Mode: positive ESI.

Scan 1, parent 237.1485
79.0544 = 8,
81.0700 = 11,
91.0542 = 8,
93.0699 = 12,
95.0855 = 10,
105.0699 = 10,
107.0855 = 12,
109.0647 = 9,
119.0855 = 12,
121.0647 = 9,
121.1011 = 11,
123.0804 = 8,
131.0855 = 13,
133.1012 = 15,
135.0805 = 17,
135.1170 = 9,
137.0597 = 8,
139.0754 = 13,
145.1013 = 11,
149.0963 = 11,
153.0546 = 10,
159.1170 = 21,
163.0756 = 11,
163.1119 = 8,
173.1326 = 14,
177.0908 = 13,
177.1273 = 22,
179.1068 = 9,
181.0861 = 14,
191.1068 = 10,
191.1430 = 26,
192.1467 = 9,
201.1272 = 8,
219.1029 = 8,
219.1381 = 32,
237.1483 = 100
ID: Level 3: related to the [M+H-2H2O]+ ion of Dihydroartemisinin, CC1CCC2C(C)C(O)OC3OC4(C)CCC1C32OO4, with -C (-12.0000 Da). That gives C14H21O3+. The link is tentative. Retention 408 s.

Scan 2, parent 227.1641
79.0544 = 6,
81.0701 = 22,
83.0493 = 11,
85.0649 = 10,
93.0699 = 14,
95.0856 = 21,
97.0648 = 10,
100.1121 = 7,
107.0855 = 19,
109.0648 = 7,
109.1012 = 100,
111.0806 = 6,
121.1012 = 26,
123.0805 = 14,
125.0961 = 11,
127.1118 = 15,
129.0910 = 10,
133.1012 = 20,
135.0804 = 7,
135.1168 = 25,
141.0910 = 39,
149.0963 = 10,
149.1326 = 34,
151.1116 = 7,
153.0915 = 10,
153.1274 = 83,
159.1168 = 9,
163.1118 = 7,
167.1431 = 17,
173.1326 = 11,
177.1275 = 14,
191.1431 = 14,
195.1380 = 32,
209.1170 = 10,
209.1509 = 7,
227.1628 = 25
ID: C13H23O3+; most likely C13H22O3 as [M+H]+. No structure assigned. Confidence 0.90. Retention 409 s.

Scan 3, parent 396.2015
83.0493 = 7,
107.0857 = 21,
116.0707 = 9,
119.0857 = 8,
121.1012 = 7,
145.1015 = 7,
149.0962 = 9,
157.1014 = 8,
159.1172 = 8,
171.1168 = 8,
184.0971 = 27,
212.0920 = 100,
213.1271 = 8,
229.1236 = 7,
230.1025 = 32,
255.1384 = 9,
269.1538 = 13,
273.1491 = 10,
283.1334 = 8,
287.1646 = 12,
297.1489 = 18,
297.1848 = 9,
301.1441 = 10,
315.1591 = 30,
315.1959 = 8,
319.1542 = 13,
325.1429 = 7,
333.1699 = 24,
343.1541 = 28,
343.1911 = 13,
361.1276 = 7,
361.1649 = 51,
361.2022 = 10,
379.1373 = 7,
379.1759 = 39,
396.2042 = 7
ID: The ion is C20H30NO7+. Confidence 1.00. Retention 412 s.

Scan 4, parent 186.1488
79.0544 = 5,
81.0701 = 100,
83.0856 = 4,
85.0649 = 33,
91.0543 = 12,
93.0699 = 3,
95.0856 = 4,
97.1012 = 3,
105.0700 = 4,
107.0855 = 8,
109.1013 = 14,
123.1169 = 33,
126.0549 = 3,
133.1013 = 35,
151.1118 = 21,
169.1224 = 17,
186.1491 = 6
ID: The ion is C10H20NO2+. Confidence 1.00. Retention 411 s.

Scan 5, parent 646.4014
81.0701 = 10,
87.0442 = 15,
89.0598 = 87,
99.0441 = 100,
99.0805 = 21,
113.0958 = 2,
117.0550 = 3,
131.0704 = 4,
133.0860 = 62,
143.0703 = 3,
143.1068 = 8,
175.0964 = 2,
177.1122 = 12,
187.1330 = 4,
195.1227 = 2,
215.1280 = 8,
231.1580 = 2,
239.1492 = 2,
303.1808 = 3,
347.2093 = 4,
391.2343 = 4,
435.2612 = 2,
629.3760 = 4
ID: C29H60NO14+; most likely C29H56O14 as [M+NH4]+. No structure assigned. Likely class: Carboxylic acids and derivatives. Confidence 0.98. Retention 413 s.
Ranked candidates for C29H56O14 [M+NH4]+: C#CCOCCOCCOCCOCCOCCOCCOCCOCCOCCOCCOCCOCCOCCO, p=0.21 | other, p=0.79

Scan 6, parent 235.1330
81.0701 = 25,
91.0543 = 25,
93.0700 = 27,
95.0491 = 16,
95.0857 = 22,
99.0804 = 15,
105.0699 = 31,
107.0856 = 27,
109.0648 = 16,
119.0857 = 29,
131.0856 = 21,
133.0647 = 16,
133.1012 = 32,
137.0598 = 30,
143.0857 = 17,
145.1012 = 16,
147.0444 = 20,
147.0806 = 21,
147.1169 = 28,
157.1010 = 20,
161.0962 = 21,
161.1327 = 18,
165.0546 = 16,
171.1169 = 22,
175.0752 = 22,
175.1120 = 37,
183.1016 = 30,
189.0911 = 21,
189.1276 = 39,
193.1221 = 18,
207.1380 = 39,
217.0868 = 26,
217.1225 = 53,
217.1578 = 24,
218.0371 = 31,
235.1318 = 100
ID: The ion is C14H19O3+. Confidence 1.00. Retention 412 s.

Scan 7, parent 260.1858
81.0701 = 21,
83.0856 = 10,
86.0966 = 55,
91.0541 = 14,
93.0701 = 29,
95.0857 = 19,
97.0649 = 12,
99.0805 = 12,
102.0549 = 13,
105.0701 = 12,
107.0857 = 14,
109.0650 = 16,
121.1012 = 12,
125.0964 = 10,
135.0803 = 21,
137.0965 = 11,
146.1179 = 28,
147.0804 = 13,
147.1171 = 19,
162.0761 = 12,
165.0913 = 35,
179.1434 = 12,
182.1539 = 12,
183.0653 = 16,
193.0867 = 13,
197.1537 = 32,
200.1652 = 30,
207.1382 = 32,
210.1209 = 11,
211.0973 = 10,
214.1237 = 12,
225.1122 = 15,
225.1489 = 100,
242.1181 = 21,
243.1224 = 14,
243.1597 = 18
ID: The ion is C13H26NO4+. Confidence 0.99. Retention 411 s.

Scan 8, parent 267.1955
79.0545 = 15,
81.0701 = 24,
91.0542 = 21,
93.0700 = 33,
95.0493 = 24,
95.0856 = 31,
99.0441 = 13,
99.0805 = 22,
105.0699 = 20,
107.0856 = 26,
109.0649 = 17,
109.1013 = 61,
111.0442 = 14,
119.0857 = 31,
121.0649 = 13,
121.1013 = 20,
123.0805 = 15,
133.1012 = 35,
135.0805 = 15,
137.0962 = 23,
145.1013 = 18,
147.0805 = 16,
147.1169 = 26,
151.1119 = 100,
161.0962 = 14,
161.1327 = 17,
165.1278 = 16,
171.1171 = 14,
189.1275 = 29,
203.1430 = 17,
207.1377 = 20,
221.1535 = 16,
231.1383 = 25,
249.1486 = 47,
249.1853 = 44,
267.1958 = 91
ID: The ion is C16H27O3+. Confidence 1.00. Retention 414 s.

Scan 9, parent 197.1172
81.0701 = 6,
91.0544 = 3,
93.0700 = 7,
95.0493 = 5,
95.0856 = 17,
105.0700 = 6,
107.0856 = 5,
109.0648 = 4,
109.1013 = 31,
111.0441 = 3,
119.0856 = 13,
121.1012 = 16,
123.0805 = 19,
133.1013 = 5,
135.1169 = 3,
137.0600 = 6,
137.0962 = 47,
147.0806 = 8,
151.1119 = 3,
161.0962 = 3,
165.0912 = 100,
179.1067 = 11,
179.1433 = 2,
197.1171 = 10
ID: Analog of Methyl jasmonate (CCC=CCC1C(=O)CCC1CC(=O)OC); mass difference -28.0313, -C2H4. So [M+H]+ of C11H16O3. The formula is firmer than the structure. Retention 412 s.

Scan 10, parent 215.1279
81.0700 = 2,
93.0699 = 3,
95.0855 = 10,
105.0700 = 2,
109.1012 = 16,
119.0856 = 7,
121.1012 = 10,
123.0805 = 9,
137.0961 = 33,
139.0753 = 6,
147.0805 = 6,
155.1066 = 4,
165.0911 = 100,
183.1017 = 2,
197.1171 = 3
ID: C11H19O4+; most likely C11H18O4 as [M+H]+. No structure assigned. Confidence 0.92. Retention 409 s.

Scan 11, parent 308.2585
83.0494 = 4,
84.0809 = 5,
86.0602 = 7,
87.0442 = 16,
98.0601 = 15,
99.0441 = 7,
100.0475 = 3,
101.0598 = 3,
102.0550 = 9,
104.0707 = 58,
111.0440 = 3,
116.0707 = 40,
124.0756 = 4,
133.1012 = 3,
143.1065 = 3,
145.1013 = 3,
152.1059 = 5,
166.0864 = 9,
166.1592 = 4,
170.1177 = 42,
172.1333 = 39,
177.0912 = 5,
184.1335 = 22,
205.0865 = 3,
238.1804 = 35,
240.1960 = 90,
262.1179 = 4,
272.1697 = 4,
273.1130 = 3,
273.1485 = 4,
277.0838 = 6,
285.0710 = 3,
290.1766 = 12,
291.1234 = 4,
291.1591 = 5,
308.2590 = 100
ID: The ion is C19H34NO2+. Confidence 1.00. Retention 410 s.

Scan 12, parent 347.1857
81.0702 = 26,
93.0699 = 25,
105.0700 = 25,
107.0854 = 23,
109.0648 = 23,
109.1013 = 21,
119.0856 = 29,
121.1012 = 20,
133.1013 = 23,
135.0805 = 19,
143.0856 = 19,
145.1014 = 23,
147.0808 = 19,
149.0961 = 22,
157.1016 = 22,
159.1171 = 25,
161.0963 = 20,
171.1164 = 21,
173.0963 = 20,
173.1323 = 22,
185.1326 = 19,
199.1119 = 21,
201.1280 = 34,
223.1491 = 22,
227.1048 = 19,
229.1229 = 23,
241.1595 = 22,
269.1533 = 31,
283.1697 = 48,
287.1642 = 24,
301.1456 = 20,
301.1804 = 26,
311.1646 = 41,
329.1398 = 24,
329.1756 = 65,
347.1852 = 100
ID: The ion is C20H27O5+. Confidence 1.00. Retention 413 s.

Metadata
Source given for the study: environmental samples
Instrument: Q Exactive
Study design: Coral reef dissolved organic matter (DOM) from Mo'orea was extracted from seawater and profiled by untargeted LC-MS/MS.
Material: seawater DOM (PPL extract)
Method: Q Exactive LC-MS/MS, PPL extract
Setting: coral reef, Mo'orea
Data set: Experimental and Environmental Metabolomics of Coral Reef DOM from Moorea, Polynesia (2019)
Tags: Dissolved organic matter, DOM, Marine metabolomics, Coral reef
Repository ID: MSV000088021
